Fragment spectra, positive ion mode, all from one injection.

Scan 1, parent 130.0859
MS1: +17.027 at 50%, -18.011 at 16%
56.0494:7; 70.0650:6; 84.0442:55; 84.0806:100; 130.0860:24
The ion is C6H12NO2+. Possibly formed in the source. Estimated probability 1.00. RT 7.1 min. Energy setting: 50.
Annotated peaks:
m/z 56.0494 C3H6N+ loss of C3H6O2
m/z 70.0650 C4H8N+ loss of C2H4O2
m/z 84.0442 C4H6NO+ loss of C2H6O
m/z 84.0806 C5H10N+ loss of CH2O2
m/z 130.0860 C6H12NO2+ precursor

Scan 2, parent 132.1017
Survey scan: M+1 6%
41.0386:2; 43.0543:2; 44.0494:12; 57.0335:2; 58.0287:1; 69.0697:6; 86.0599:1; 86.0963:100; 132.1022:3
C6H13NO2, [M+H]+: Leucine or an isomer (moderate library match). CC(C)CC(N)C(=O)O The isomer Norleucine (CCCCC(N)C(=O)O) fits about as well. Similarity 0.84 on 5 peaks. RT 7.1 min. Energy setting: 50.
Annotated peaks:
m/z 41.0386 C3H5+ loss of C3H9NO2
m/z 43.0543 C3H7+ loss of C3H7NO2
m/z 44.0494 C2H6N+ loss of C4H8O2
m/z 69.0697 C5H9+ loss of CH5NO2
m/z 86.0963 C5H12N+ loss of CH2O2
m/z 132.1022 C6H14NO2+ precursor

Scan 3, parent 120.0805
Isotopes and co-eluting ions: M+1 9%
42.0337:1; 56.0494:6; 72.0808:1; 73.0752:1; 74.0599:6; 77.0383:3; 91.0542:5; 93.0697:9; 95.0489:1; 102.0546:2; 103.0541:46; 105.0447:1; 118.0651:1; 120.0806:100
The ion is C8H10N+. Possibly formed in the source. Estimated probability 1.00. RT 7.1 min. Energy setting: 50.
Annotated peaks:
m/z 56.0494 C3H6N+ loss of C5H4
m/z 77.0383 C6H5+ loss of C2H5N
m/z 91.0542 C7H7+ loss of CH3N
m/z 93.0697 C7H9+ loss of HCN
m/z 103.0541 C8H7+ loss of NH3
m/z 120.0806 C8H10N+ precursor

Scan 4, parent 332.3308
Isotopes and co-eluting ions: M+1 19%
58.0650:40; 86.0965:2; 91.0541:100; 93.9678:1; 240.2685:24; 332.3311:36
The ion is C23H42N+. Estimated probability 1.00. RT 7.1 min. Energy setting: 50.
Annotated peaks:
m/z 58.0650 C3H8N+
m/z 91.0541 C7H7+
m/z 240.2685 C16H34N+ loss of C7H8
m/z 332.3311 C23H42N+ precursor

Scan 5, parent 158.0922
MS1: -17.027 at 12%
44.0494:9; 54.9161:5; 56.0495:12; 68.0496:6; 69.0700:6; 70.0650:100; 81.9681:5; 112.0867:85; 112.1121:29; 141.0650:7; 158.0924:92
The ion is C6H12N3O2+. Class: Carboxylic acids and derivatives. Estimated probability 1.00. RT 7.1 min. Energy setting: 50.
Annotated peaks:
m/z 44.0494 C2H6N+
m/z 56.0495 C3H6N+
m/z 68.0496 C4H6N+ loss of C2H6N2O2
m/z 69.0700 C5H9+ loss of CH3N3O2
m/z 70.0650 C4H8N+ loss of C2H4N2O2
m/z 112.0867 C5H10N3+ loss of CH2O2
m/z 141.0650 C6H9N2O2+ loss of NH3
m/z 158.0924 C6H12N3O2+ precursor

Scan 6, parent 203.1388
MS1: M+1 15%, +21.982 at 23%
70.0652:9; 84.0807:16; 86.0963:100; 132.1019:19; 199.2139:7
The ion is C9H19N2O3+. Class: Carboxylic acids and derivatives. Estimated probability 0.99. RT 7.1 min. Energy setting: 50.
Annotated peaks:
m/z 70.0652 C4H8N+
m/z 84.0807 C5H10N+
m/z 86.0963 C5H12N+
m/z 132.1019 C6H14NO2+ loss of C3H5NO

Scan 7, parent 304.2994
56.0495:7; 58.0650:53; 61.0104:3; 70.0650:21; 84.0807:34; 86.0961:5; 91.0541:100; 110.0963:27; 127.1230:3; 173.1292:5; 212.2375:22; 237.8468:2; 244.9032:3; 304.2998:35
[M]+ of C21H38N: Benzododecinium, CCCCCCCCCCCC[N+](C)(C)Cc1ccccc1, or an isomer much like it. Estimated probability 0.92. RT 7.1 min. Energy setting: 50.
Annotated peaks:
m/z 56.0495 C3H6N+
m/z 58.0650 C3H8N+
m/z 70.0650 C4H8N+
m/z 84.0807 C5H10N+
m/z 86.0961 C5H12N+
m/z 91.0541 C7H7+
m/z 110.0963 C7H12N+
m/z 212.2375 C14H30N+ loss of C7H8
m/z 304.2998 C21H38N+ precursor
Candidates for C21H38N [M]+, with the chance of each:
0.92 Benzododecinium, CCCCCCCCCCCC[N+](C)(C)Cc1ccccc1
0.08 something else

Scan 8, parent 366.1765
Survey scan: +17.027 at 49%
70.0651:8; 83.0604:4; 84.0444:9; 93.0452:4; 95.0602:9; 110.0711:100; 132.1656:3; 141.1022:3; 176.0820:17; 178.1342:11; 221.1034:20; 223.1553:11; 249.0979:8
The ion is C16H24N5O5+. Class: Polypeptides. Estimated probability 1.00. RT 7.1 min. Energy setting: 50.
Annotated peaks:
m/z 70.0651 C4H8N+
m/z 84.0444 C4H6NO+
m/z 95.0602 C5H7N2+
m/z 110.0711 C5H8N3+
m/z 176.0820 C9H10N3O+
m/z 178.1342 C10H16N3+
m/z 221.1034 C10H13N4O2+
m/z 223.1553 C11H19N4O+
m/z 249.0979 C11H13N4O3+

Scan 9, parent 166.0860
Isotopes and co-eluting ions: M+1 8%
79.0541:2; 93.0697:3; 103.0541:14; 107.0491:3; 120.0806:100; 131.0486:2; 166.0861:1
[M+H]+, C9H11NO2, NC(Cc1ccccc1)C(=O)O, Phenylalanine [level 2]. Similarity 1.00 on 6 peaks. RT 7.1 min. Energy setting: 50.
Annotated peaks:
m/z 79.0541 C6H7+ loss of C3H5NO2
m/z 93.0697 C7H9+ loss of C2H3NO2
m/z 103.0541 C8H7+ loss of CH5NO2
m/z 107.0491 C7H7O+ loss of C2H5NO
m/z 120.0806 C8H10N+ loss of CH2O2
m/z 131.0486 C9H7O+ loss of H2O + NH3
m/z 166.0861 C9H12NO2+ precursor

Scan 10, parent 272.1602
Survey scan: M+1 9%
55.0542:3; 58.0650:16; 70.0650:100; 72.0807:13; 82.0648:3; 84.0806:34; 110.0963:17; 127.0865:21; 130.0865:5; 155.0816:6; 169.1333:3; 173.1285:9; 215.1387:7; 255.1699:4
C12H22N3O4+; most likely C12H21N3O4 as [M+H]+. No structure assigned. Class: Carboxylic acids and derivatives. Estimated probability 0.97. RT 7.1 min. Energy setting: 50.
Annotated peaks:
m/z 58.0650 C3H8N+
m/z 70.0650 C4H8N+
m/z 72.0807 C4H10N+
m/z 84.0806 C5H10N+
m/z 110.0963 C7H12N+
m/z 127.0865 C6H11N2O+
m/z 130.0865 C6H12NO2+
m/z 155.0816 C7H11N2O2+
m/z 173.1285 C8H17N2O2+ loss of C4H5NO2
m/z 215.1387 C10H19N2O3+ loss of C2H3NO
Candidates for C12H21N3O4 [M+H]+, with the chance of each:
0.30 Pro-Val-Gly, CC(C)C(NC(=O)C1CCCN1)C(=O)NCC(=O)O
0.04 Pro-Gly-Val, CC(C)C(NC(=O)CNC(=O)C1CCCN1)C(=O)O
0.66 something else

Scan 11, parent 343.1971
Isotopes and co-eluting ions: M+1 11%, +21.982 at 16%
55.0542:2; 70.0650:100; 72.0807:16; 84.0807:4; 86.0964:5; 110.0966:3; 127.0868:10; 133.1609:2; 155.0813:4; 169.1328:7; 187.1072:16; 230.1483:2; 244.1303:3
C15H27N4O5+; most likely C15H26N4O5 as [M+H]+. No structure assigned. Class: Polypeptides. Estimated probability 0.99. RT 7.1 min. Energy setting: 50.
Annotated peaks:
m/z 70.0650 C4H8N+
m/z 72.0807 C4H10N+
m/z 86.0964 C5H12N+
m/z 127.0868 C6H11N2O+
m/z 155.0813 C7H11N2O2+
m/z 169.1328 C9H17N2O+
m/z 187.1072 C8H15N2O3+
Candidates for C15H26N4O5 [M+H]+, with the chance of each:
0.23 CC(NC(=O)C1CCCN1C(=O)CNC(=O)C(N)C(C)C)C(=O)O (in silico)
0.77 something else

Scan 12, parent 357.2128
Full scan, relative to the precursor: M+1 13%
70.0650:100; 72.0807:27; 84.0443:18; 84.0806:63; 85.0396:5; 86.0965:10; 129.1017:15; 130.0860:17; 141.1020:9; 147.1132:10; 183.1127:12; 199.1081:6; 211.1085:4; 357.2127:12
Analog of PyroGlu-Pro-Lys (NCCCCC(NC(=O)C1CCCN1C(=O)C1CCC(=O)N1)C(=O)O); mass difference +2.0157, +H2. Formula C16H28N4O5, [M+H]+. Probably two more hydrogens (a reduced form); the site is not known. The formula is firmer than the structure. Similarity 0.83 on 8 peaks. RT 7.1 min. Energy setting: 50.
Annotated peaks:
m/z 70.0650 C4H8N+
m/z 72.0807 C4H10N+
m/z 84.0443 C4H6NO+
m/z 84.0806 C5H10N+
m/z 86.0965 C5H12N+
m/z 129.1017 C6H13N2O+
m/z 130.0860 C6H12NO2+
m/z 147.1132 C6H15N2O2+
m/z 183.1127 C9H15N2O2+
m/z 357.2127 C16H29N4O5+ precursor

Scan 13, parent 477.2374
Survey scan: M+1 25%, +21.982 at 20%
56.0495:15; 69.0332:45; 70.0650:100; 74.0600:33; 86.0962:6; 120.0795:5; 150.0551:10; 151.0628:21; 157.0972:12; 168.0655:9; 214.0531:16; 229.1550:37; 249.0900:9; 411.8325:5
C20H37N4O7S+; most likely C20H36N4O7S as [M+H]+. No structure assigned. Estimated probability 0.95. RT 7.1 min. Energy setting: 50.
Annotated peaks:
m/z 56.0495 C3H6N+
m/z 69.0332 C4H5O+
m/z 70.0650 C4H8N+
m/z 74.0600 C3H8NO+
m/z 86.0962 C5H12N+
m/z 150.0551 C8H8NO2+
m/z 151.0628 C8H9NO2+•
m/z 157.0972 C7H13N2O2+
m/z 168.0655 C8H10NO3+
m/z 214.0531 C9H12NO3S+
m/z 229.1550 C11H21N2O3+

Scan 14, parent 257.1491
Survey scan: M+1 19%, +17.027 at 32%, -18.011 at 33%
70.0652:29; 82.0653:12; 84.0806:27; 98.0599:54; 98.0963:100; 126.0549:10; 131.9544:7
C12H21N2O4+; most likely C12H20N2O4 as [M+H]+. No structure assigned. Class: Carboxylic acids and derivatives. Estimated probability 0.75. RT 7.1 min. Energy setting: 50.
Annotated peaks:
m/z 70.0652 C4H8N+
m/z 82.0653 C5H8N+
m/z 84.0806 C5H10N+
m/z 98.0599 C5H8NO+
m/z 98.0963 C6H12N+
m/z 126.0549 C6H8NO2+
Candidates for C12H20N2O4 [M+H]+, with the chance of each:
0.10 CCC(C)C(NC(=O)CN1CCCC1=O)C(=O)O
0.06 CC(C)CC(NC(=O)C1CCCN1C=O)C(=O)O (in silico)
0.05 CCC(C)C(NC(=O)C1CCCN1C=O)C(=O)O (in silico)
0.03 CC(C)CC(NC(=O)CN1CCCC1=O)C(=O)O
0.76 something else

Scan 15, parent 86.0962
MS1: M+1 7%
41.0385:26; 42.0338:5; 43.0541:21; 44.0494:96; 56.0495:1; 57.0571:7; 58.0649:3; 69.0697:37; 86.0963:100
The ion is C5H12N+. Estimated probability 1.00. RT 7.1 min. Energy setting: 50.
Annotated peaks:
m/z 41.0385 C3H5+ loss of C2H7N
m/z 42.0338 C2H4N+ loss of C3H8
m/z 43.0541 C3H7+ loss of C2H5N
m/z 44.0494 C2H6N+ loss of C3H6
m/z 69.0697 C5H9+ loss of NH3
m/z 86.0963 C5H12N+ precursor

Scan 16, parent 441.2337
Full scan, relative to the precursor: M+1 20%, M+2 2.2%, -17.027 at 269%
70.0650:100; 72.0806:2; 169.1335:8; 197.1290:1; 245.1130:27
C20H33N4O7+; most likely C20H32N4O7 as [M+H]+. No structure assigned. Class: Polypeptides. Estimated probability 1.00. RT 7.1 min. Energy setting: 50.
Annotated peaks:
m/z 70.0650 C4H8N+
m/z 169.1335 C9H17N2O+
m/z 245.1130 C10H17N2O5+
Candidates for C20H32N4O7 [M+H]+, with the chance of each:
0.16 CC(C)C(NC(=O)C1CCCN1)C(=O)N1CCCC1C(=O)NC(CCC(=O)O)C(=O)O (in silico)
0.03 CC(C)C(N)C(=O)N1CCCC1C(=O)N1CCCC1C(=O)NC(CCC(=O)O)C(=O)O (in silico)
0.81 something else

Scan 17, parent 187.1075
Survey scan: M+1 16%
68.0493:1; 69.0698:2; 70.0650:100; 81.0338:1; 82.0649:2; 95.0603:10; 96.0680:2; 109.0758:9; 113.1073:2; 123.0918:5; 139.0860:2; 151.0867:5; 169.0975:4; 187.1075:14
The ion is C8H15N2O3+. Possibly formed in the source. Estimated probability 1.00. RT 7.1 min. Energy setting: 50.
Annotated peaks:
m/z 70.0650 C4H8N+
m/z 95.0603 C5H7N2+ loss of C3H8O3
m/z 109.0758 C6H9N2+ loss of C2H6O3
m/z 123.0918 C7H11N2+ loss of CH2O2 + H2O
m/z 151.0867 C8H11N2O+ loss of 2 H2O
m/z 187.1075 C8H15N2O3+ precursor

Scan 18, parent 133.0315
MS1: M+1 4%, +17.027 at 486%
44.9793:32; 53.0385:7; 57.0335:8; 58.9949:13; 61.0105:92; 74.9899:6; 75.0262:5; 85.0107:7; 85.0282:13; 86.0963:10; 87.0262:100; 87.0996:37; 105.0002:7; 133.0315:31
The ion is C5H9O2S+. Possibly formed in the source. Estimated probability 1.00. RT 7.1 min. Energy setting: 50.
Annotated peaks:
m/z 44.9793 CHS+ loss of C4H8O2
m/z 53.0385 C4H5+ loss of CH4O2S
m/z 57.0335 C3H5O+ loss of C2H4OS
m/z 58.9949 C2H3S+ loss of C3H6O2
m/z 61.0105 C2H5S+ loss of C3H4O2
m/z 74.9899 C2H3OS+ loss of C3H6O
m/z 75.0262 C3H7S+ loss of C2H2O2
m/z 85.0107 C4H5S+ loss of CH4O2
m/z 85.0282 C4H5O2+ loss of CH4S
m/z 87.0262 C4H7S+ loss of CH2O2
m/z 105.0002 C3H5O2S+ loss of C2H4
m/z 133.0315 C5H9O2S+ precursor

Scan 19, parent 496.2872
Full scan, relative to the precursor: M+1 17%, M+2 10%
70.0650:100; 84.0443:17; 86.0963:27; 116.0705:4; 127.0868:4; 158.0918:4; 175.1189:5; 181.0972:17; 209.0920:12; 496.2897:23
The ion is C22H38N7O6+. Class: Polypeptides. Estimated probability 0.98. RT 7.1 min. Energy setting: 50.
Annotated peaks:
m/z 70.0650 C4H8N+
m/z 84.0443 C4H6NO+
m/z 86.0963 C5H12N+
m/z 116.0705 C5H10NO2+
m/z 158.0918 C6H12N3O2+
m/z 175.1189 C6H15N4O2+
m/z 181.0972 C9H13N2O2+
m/z 209.0920 C10H13N2O3+
m/z 496.2897 C22H38N7O6+ precursor

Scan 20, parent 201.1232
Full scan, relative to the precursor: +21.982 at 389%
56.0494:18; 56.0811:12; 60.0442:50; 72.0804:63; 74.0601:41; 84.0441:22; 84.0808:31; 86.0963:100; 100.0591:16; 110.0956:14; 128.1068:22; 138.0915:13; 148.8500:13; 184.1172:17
The ion is C9H17N2O3+. Estimated probability 1.00. RT 7.1 min. Energy setting: 50.
Annotated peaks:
m/z 56.0494 C3H6N+
m/z 60.0442 C2H6NO+
m/z 72.0804 C4H10N+
m/z 74.0601 C3H8NO+
m/z 84.0441 C4H6NO+
m/z 84.0808 C5H10N+
m/z 86.0963 C5H12N+
m/z 110.0956 C7H12N+ loss of C2H5NO3
m/z 128.1068 C7H14NO+ loss of C2H3NO2
m/z 138.0915 C8H12NO+ loss of CH5NO2
Candidates, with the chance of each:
0.15 CC(C)CC1N=C(O)C(CO)N=C1O as [M+H]+
0.07 Cyclo-(Ile-Ser), CCC(C)C1NC(=O)C(CO)NC1=O as [M+H]+
0.05 Serylleucine, CC(C)CC(NC(=O)C(N)CO)C(=O)O as [M+H-H2O]+
0.04 Ser-Ile, CCC(C)C(NC(=O)C(N)CO)C(=O)O as [M+H-H2O]+
0.69 something else

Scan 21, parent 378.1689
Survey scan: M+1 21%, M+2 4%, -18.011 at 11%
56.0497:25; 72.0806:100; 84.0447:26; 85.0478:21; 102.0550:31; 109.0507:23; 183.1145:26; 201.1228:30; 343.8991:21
C15H28N3O6S+; most likely C15H27N3O6S as [M+H]+. No structure assigned. Estimated probability 0.93. RT 7.1 min. Energy setting: 50.
Annotated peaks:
m/z 56.0497 C3H6N+
m/z 72.0806 C4H10N+
m/z 84.0447 C4H6NO+
m/z 102.0550 C4H8NO2+
m/z 201.1228 C9H17N2O3+
Candidates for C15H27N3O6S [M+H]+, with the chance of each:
0.52 Glu-Val-Met, CSCCC(NC(=O)C(NC(=O)C(N)CCC(=O)O)C(C)C)C(=O)O
0.48 something else

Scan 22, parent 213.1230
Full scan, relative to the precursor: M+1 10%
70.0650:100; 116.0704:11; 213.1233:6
The ion is C10H17N2O3+. Class: Carboxylic acids and derivatives. Possibly formed in the source. Estimated probability 1.00. RT 7.1 min. Energy setting: 50.
Annotated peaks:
m/z 70.0650 C4H8N+
m/z 116.0704 C5H10NO2+ loss of C5H7NO
m/z 213.1233 C10H17N2O3+ precursor

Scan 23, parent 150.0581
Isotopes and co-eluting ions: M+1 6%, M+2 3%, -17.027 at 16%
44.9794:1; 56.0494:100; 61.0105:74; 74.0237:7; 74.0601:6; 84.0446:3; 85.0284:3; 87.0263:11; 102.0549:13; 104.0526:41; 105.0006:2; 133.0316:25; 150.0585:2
[M+H]+, C5H11NO2S, CSCCC(N)C(=O)O, Methionine [level 2]. (Organic acids and derivatives / Carboxylic acids and derivatives). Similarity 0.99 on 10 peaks. RT 7.1 min. Energy setting: 50.
Annotated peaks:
m/z 56.0494 C3H6N+ loss of C2H6O2S
m/z 61.0105 C2H5S+ loss of C3H7NO2
m/z 74.0237 C2H4NO2+ loss of C3H8S
m/z 74.0601 C3H8NO+ loss of C2H4OS
m/z 84.0446 C4H6NO+ loss of CH6OS
m/z 85.0284 C4H5O2+ loss of CH7NS
m/z 87.0263 C4H7S+ loss of CH5NO2
m/z 102.0549 C4H8NO2+ loss of CH4S
m/z 104.0526 C4H10NS+ loss of CH2O2
m/z 105.0006 C3H5O2S+ loss of C2H7N
m/z 133.0316 C5H9O2S+ loss of NH3
m/z 150.0585 C5H12NO2S+ precursor

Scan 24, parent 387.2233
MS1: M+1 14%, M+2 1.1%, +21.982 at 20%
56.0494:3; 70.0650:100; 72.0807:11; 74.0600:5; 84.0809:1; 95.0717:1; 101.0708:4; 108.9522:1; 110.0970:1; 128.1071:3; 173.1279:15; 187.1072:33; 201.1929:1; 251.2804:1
C17H31N4O6+; most likely C17H30N4O6 as [M+H]+. No structure assigned. Estimated probability 1.00. RT 7.1 min. Energy setting: 50.
Annotated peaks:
m/z 70.0650 C4H8N+
m/z 72.0807 C4H10N+
m/z 74.0600 C3H8NO+
m/z 173.1279 C8H17N2O2+
m/z 187.1072 C8H15N2O3+
Candidates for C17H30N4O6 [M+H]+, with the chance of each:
0.18 CC(NC(=O)C1CCCN1C(=O)C(NC(=O)C(N)C(C)O)C(C)C)C(=O)O (in silico)
0.06 CC(C)C(NC(=O)C(N)C(C)O)C(=O)N1CCCC1C(=O)N(C)CC(=O)O
0.76 something else

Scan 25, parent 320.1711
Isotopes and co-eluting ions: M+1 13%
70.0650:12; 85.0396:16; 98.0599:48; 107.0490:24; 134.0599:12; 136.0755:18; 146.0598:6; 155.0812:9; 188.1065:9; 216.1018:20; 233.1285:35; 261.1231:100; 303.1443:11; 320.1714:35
C15H22N5O3+; most likely C15H21N5O3 as [M+H]+. No structure assigned. Estimated probability 0.99. RT 7.1 min. Energy setting: 50.
Annotated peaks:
m/z 70.0650 C4H8N+
m/z 85.0396 C3H5N2O+
m/z 98.0599 C5H8NO+
m/z 107.0490 C7H7O+
m/z 134.0599 C8H8NO+
m/z 136.0755 C8H10NO+
m/z 146.0598 C9H8NO+
m/z 155.0812 C7H11N2O2+
m/z 188.1065 C12H14NO+
m/z 216.1018 C13H14NO2+
m/z 233.1285 C13H17N2O2+ loss of C2H5N3O
m/z 261.1231 C14H17N2O3+ loss of CH5N3
m/z 303.1443 C15H19N4O3+ loss of NH3
m/z 320.1714 C15H22N5O3+ precursor
Candidates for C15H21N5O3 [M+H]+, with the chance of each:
0.50 N=C(N)NCCCC1NC(=O)C(Cc2ccc(O)cc2)NC1=O
0.50 something else

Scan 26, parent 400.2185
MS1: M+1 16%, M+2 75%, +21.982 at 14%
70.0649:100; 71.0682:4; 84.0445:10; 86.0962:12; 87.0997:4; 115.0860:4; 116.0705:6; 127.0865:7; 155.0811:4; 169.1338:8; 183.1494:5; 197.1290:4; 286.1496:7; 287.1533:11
C17H30N5O6+; most likely C17H29N5O6 as [M+H]+. No structure assigned. Class: Polypeptides. Estimated probability 0.95. RT 7.1 min. Energy setting: 50.
Annotated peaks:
m/z 70.0649 C4H8N+
m/z 84.0445 C4H6NO+
m/z 86.0962 C5H12N+
m/z 116.0705 C5H10NO2+
m/z 127.0865 C6H11N2O+
m/z 155.0811 C7H11N2O2+
m/z 169.1338 C9H17N2O+
m/z 183.1494 C10H19N2O+
m/z 197.1290 C10H17N2O2+
Candidates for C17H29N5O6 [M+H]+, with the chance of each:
0.15 CC(N)C(=O)NCC(=O)N1CCCC1C(=O)NC(C(=O)NCC(=O)O)C(C)C (in silico)
0.03 CC(NC(=O)CN)C(=O)N1CCCC1C(=O)NC(C(=O)NCC(=O)O)C(C)C (in silico)
0.82 something else

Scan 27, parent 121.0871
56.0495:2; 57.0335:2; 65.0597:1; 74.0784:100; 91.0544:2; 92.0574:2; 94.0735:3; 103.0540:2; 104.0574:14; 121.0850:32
Not annotated. RT 7.1 min. Energy setting: 50.

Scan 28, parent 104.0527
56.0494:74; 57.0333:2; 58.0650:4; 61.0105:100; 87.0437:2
The ion is C4H10NS+. Possibly formed in the source. Estimated probability 1.00. RT 7.1 min. Energy setting: 50.
Annotated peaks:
m/z 56.0494 C3H6N+ loss of CH4S
m/z 61.0105 C2H5S+ loss of C2H5N

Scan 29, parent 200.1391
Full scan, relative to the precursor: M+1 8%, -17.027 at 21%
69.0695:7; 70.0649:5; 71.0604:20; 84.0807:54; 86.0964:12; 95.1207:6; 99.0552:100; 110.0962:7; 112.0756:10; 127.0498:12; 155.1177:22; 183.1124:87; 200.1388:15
The ion is C9H18N3O2+. Class: Carboxylic acids and derivatives. Estimated probability 0.99. RT 7.1 min. Energy setting: 50.
Annotated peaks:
m/z 69.0695 C5H9+
m/z 70.0649 C4H8N+
m/z 71.0604 C3H7N2+
m/z 84.0807 C5H10N+
m/z 86.0964 C5H12N+
m/z 99.0552 C4H7N2O+
m/z 110.0962 C7H12N+ loss of C2H6N2O2
m/z 112.0756 C6H10NO+ loss of C3H8N2O
m/z 127.0498 C5H7N2O2+ loss of C4H11N
m/z 155.1177 C8H15N2O+ loss of CH3NO
m/z 183.1124 C9H15N2O2+ loss of NH3
m/z 200.1388 C9H18N3O2+ precursor
Candidates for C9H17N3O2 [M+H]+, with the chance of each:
0.27 3-(4-aminobutyl)-6-methylpiperazine-2,5-dione, CC1NC(=O)C(CCCCN)NC1=O
0.73 something else

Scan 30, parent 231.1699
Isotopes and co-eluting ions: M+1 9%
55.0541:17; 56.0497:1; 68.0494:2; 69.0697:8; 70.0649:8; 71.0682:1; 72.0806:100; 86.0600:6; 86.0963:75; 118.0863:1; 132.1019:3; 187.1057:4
Level 3: C11H22N2O3 | [M+H]+ | ValylIsoleucine or isomer | CCC(C)C(NC(=O)C(N)C(C)C)C(=O)O. (Organic acids and derivatives / Carboxylic acids and derivatives). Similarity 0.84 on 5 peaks. RT 7.1 min. Energy setting: 50.
Annotated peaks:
m/z 55.0541 C4H7+
m/z 70.0649 C4H8N+
m/z 72.0806 C4H10N+
m/z 86.0963 C5H12N+
m/z 132.1019 C6H14NO2+ loss of C5H9NO

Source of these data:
Organism or sample type: Escherichia coli
MS platform: Thermo Orbitrap Exploris 240
Treatment: untreated growth control
Strain: clinical isolate
Time: 4 h
Material: culture supernatant
Project: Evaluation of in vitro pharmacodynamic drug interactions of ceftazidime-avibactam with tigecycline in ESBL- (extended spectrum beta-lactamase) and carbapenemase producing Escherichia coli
